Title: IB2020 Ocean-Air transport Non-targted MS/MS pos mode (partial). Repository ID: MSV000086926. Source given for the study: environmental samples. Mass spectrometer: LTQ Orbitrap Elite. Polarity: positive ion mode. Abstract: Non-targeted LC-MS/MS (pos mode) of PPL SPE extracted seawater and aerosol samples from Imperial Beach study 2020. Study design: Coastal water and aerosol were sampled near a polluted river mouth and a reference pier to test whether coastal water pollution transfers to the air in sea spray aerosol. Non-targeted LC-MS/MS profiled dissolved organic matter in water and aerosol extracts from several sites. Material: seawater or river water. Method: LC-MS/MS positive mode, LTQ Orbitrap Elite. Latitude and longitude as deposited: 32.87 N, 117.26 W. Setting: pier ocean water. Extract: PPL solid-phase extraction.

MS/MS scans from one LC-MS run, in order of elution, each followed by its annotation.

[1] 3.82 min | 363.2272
301.1956: 1
317.1077: 1
327.2046: 4 [C20H27N2O2+ (loss of 2 H2O)]
345.2158: 38 [C20H29N2O3+ (loss of H2O)]
363.2264: 100 [C20H31N2O4+ precursor]
Result: Tentative composition C20H31N2O4+. Estimated probability 0.71.

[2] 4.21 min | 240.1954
69.0694: 30 [C5H9+]
86.0595: 4 [C4H8NO+]
87.0435: 7 [C4H7O2+]
98.0594: 3 [C5H8NO+]
102.0541: 2
104.0700: 78 [C4H10NO2+]
116.0700: 10 [C5H10NO2+]
170.1168: 12 [C9H16NO2+ (loss of C5H10)]
172.1325: 73 [C9H18NO2+ (loss of C5H8)]
180.1009: 2
222.0752: 4
222.1109: 2
240.1946: 100 [C14H26NO2+ precursor]
Result: The ion is C14H26NO2+. Estimated probability 0.98.

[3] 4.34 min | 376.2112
206.1168: 2 [C12H16NO2+]
234.1471: 1 [C14H20NO2+]
332.2209: 1 [C20H30NO3+ (loss of CO2)]
333.2236: 1
358.1994: 3 [C21H28NO4+ (loss of H2O)]
359.1519: 1
359.1997: 1
376.2085: 100 [C21H30NO5+ precursor]
Result: C21H30NO5+; most likely C21H29NO5 as [M+H]+. No structure assigned. Estimated probability 0.78.
Candidates for C21H29NO5 [M+H]+, with the chance of each: CCC1C2C(CCCN3C(C4CCC(=O)O4)CCC23)OC12C=C(C)C(=O)O2: 0.46; none of these: 0.54

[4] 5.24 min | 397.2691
182.1530: 1
279.2424: 22 [C17H31N2O+]
280.2453: 2
297.2529: 31 [C17H33N2O2+]
298.2564: 3
317.0646: 4
318.0686: 1
379.2584: 10 [C21H35N2O4+ (loss of H2O)]
380.2614: 1
397.2686: 100 [C21H37N2O5+ precursor]
Result: Tentative composition C21H37N2O5+. Estimated probability 0.57.

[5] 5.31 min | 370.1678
67.0538: 8 [C5H7+]
81.0693: 2
84.0439: 48 [C4H6NO+]
85.0642: 3
94.0645: 11 [C6H8N+]
107.0849: 2
109.0643: 10 [C7H9O+]
111.0259: 3
116.0160: 5 [C4H6NOS+]
118.0316: 8 [C4H8NOS+]
127.0748: 24 [C7H11O2+]
128.0523: 100 [C6H10NS+]
139.0572: 2
143.0524: 2
147.1165: 2
150.0907: 4 [C9H12NO+]
167.0520: 4 [C9H11OS+]
184.0784: 18 [C9H14NOS+]
220.1326: 5 [C13H18NO2+]
254.1202: 6 [C13H20NO2S+]
310.1458: 8 [C16H24NO3S+ (loss of C2H4O2)]
370.1646: 14 [C18H28NO5S+ precursor]
Result: C18H28NO5S+; most likely C18H27NO5S as [M+H]+. No structure assigned. Estimated probability 0.84.

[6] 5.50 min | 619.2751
363.1934: 2
407.1823: 2
434.2054: 7 [C25H28N3O4+]
435.2115: 5 [C22H31N2O7+]
436.2213: 48 [C25H30N3O4+]
437.2239: 5
479.2026: 3
480.2107: 82 [C26H30N3O6+]
481.2127: 8
557.2733: 10 [C32H37N4O5+ (loss of CH2O3)]
575.2847: 8 [C32H39N4O6+ (loss of CO2)]
601.2632: 35 [C33H37N4O7+ (loss of H2O)]
602.2702: 4
619.2739: 100 [C33H39N4O8+ precursor]
Result: C33H39N4O8+; most likely C33H38N4O8 as [M+H]+. No structure assigned. Class: Tetrapyrroles and derivatives. Estimated probability 0.93.

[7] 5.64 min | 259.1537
67.0538: 2
83.0851: 6 [C6H11+]
93.0694: 3
97.1007: 36 [C7H13+]
107.0851: 16 [C8H11+]
109.1007: 3
125.0956: 100 [C8H13O+]
135.0800: 16 [C9H11O+]
143.1062: 7 [C8H15O2+]
153.0906: 20 [C9H13O2+]
157.1218: 10 [C9H17O2+]
171.1011: 23 [C9H15O3+ (loss of C4H8O2)]
185.1166: 3
189.1116: 58 [C9H17O4+ (loss of C4H6O)]
199.1111: 2
203.1272: 58 [C10H19O4+ (loss of C3H4O)]
213.1270: 2
241.1221: 4
259.1520: 64 [C13H23O5+ precursor]
Result: C13H23O5+; most likely C13H22O5 as [M+H]+. No structure assigned. Estimated probability 0.70.

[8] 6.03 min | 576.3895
114.0545: 8 [C5H8NO2+]
132.0649: 5 [C5H10NO3+]
166.1221: 41 [C10H16NO+]
184.0728: 3
472.3004: 2
490.3144: 7 [C28H44NO6+ (loss of C5H10O)]
540.3658: 10 [C33H50NO5+ (loss of 2 H2O)]
558.3771: 100 [C33H52NO6+ (loss of H2O)]
559.3837: 3
576.3893: 31 [C33H54NO7+ precursor]
Result: Tentative composition C33H54NO7+. Estimated probability 0.76.
